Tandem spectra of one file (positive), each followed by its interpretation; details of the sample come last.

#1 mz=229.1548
very strong (> 50 %): m/z 183.1485 [C10H19N2O+], 211.1424 [C11H19N2O2+]
strong (15–50 %): m/z 70.0650 [C4H8N+], 86.0958 [C5H12N+], 88.0755 [C4H10NO+], 98.0608 [C5H8NO+], 131.1176 [C6H15N2O+], 141.1039, 169.0971 [C8H13N2O2+], 229.1530 [precursor]
C11H21N2O3+; most likely C11H20N2O3 as [M+H]+. No structure assigned. tR 41 s.
Possible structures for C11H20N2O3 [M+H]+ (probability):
CC(C)CC1NC(=O)C(CCCO)NC1=O (in silico), p=9%
5S-hydroxynorvaline-S-Ile, CCC(C)C1NC(=O)C(CCCO)NC1=O, p=4%
none of these, p=87%

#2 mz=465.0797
very strong (> 50 %): m/z 465.0800 [precursor]
medium (4–15 %): m/z 102.0545, 151.0362 [C6H8NaO3+], 337.0302, 363.0060, 437.0824 [C21H18NaO9+]
weak (≤ 4 %): m/z 340.9752, 343.9938, 393.0588, 421.0522
C22H18NaO10+; most likely C22H18O10 as [M+Na]+. No structure assigned. This ion alone may not settle the call. tR 83 s.

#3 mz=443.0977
very strong (> 50 %): m/z 69.0346 [C4H5O+], 287.0553 [C15H11O6+], 329.0627 [C17H13O7+], 381.0599 [C20H13O8+]
strong (15–50 %): m/z 311.0522 [C17H11O6+], 315.0473 [C16H11O7+], 341.0292 [C17H9O8+], 353.0668 [C19H13O7+], 357.0577 [C18H13O8+], 425.0847 [C22H17O9+]
C22H19O10+; most likely C22H18O10 as [M+H]+. No structure assigned. tR 84 s.

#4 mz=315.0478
very strong (> 50 %): m/z 253.0472 [C13H10NaO4+]
strong (15–50 %): m/z 271.0569 [C13H12NaO5+], 297.0390 [C14H10NaO6+]
medium (4–15 %): m/z 176.0290
C14H12NaO7+; most likely C14H12O7 as [M+Na]+. No structure assigned. This ion alone may not settle the call. tR 36 s.

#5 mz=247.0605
very strong (> 50 %): m/z 191.0712 [C11H11O3+]
strong (15–50 %): m/z 115.0556 [C9H7+], 117.0702 [C9H9+], 135.0809, 137.0242 [C7H5O3+], 145.0649 [C10H9O+], 163.0753 [C10H11O2+], 165.0187 [C8H5O4+], 173.0604 [C11H9O2+], 201.0549 [C12H9O3+]
Composition C13H11O5+; not identified further. tR 86 s.

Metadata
Sample origin: Penicillium chermesinum
Mass spectrometer: 6545 Q-TOF LC/MS
Sample: medium: CY90; strain: DTO 375-B7; genotype: wild type; time: 11 days; extract: diluted in acetonitrile
Title: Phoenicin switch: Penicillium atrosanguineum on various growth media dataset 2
Tags: Penicillium, phoenicin
